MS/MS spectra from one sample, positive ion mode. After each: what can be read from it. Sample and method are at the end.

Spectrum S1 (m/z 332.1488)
**Vs (above 50% of base peak)** 149.060 [C9H9O2+]
**S (20-50%)** 105.033 [C7H5O+ benzoyl]
**M (5-20%)** 150.063
Identity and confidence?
Diethylene glycol dibenzoate, O=C(OCCOCCOC(=O)c1ccccc1)c1ccccc1; C18H18O5, [M+NH4]+. No standard was run. Likely class: Benzene and substituted derivatives. RT 6 s.
Structure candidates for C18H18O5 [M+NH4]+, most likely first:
Diethylene glycol dibenzoate, O=C(OCCOCCOC(=O)c1ccccc1)c1ccccc1: 97%
something else: 3%

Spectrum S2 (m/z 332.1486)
**Vs (above 50% of base peak)** 149.060 [C9H9O2+]
**S (20-50%)** 105.034 [C7H5O+ benzoyl]
**M (5-20%)** 150.063
Annotation?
Diethylene glycol dibenzoate, O=C(OCCOCCOC(=O)c1ccccc1)c1ccccc1; C18H18O5, [M+NH4]+. No standard was run. Likely class: Benzene and substituted derivatives. RT 86 s.
Structure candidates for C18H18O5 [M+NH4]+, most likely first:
Diethylene glycol dibenzoate, O=C(OCCOCCOC(=O)c1ccccc1)c1ccccc1: 97%
something else: 3%

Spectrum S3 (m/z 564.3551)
**Vs (above 50% of base peak)** 133.084 [C6H13O3+] / 89.059 [C4H9O2+]
**S (20-50%)** 337.104 / 177.112 [C8H17O4+] / 547.330 [C24H51O13+]
**M (5-20%)** 249.110 [C14H17O4+] / 365.134 [C11H25O13+] / 267.158 [C15H23O4+] / 221.137 [C10H21O5+] / 548.334
Identity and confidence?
dodecaethylene glycol, OCCOCCOCCOCCOCCOCCOCCOCCOCCOCCOCCOCCO; C24H50O13, [M+NH4]+. No standard was run. Likely class: Organooxygen compounds. RT 199 s.
Structure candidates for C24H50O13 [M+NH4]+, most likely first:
dodecaethylene glycol, OCCOCCOCCOCCOCCOCCOCCOCCOCCOCCOCCOCCO: 93%
something else: 7%

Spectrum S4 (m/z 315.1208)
**Vs (above 50% of base peak)** 149.059 [C9H9O2+]
**S (20-50%)** 105.033 [C7H5O+ benzoyl] / 107.049 [C7H7O+]
**M (5-20%)** 150.062 / 133.063 / 245.068 / 263.078
**W (below 5%)** 147.078 / 145.064 / 187.109
What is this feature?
Diethylene glycol dibenzoate, O=C(OCCOCCOC(=O)c1ccccc1)c1ccccc1; C18H18O5, [M+H]+. No standard was run. Likely class: Benzene and substituted derivatives. RT 216 s.
Structure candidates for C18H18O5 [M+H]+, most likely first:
Diethylene glycol dibenzoate, O=C(OCCOCCOC(=O)c1ccccc1)c1ccccc1: 90%
something else: 10%

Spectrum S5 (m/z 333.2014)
**Vs (above 50% of base peak)** 149.058 [C7H10NaO2+]
**S (20-50%)** 105.032 [C5H6NaO+]
**M (5-20%)** 150.060 / 215.019
**W (below 5%)** 197.010 / 106.036 / 178.999
Which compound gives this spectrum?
Composition C18H30NaO4+; not identified further. Another ion of the same compound would help confirm this. RT 357 s.

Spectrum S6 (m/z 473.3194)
**Vs (above 50% of base peak)** 361.194 [C21H30O3P+]
**S (20-50%)** 305.130 [C17H22O3P+] / 362.197
**M (5-20%)** 417.258 [C25H38O3P+] / 249.066 [C13H14O3P+] / 307.110 / 251.049 / 306.135 / 418.262 / 363.192
Best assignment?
Likely formula C29H45O3P ([M+H]+, ion C29H46O3P+). Likely class: Benzene and substituted derivatives. RT 556 s.
Structure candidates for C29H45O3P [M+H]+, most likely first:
CC(C)(C)c1ccc(OP(C)(=O)Oc2ccc(C(C)(C)C)cc2C(C)(C)C)c(C(C)(C)C)c1: 25%
bis(2,4-ditert-butylphenyl) methyl phosphite, COP(Oc1ccc(C(C)(C)C)cc1C(C)(C)C)Oc1ccc(C(C)(C)C)cc1C(C)(C)C: 14%
Cc1cc(C(C)(C)C)c(OP(O)Oc2ccc(C(C)(C)C)cc2C(C)(C)C)c(C(C)(C)C)c1: 11%
something else: 50%

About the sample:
Organism: Homo sapiens
Instrument: maXis
Preparation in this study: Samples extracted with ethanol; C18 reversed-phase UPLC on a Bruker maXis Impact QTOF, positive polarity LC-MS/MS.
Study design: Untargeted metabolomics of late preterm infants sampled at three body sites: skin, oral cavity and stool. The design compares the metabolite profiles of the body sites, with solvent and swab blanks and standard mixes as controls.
Method: C18 RP-UPLC maXis Impact positive mode
Clinical group: healthy late preterm infant
Material: skin swab
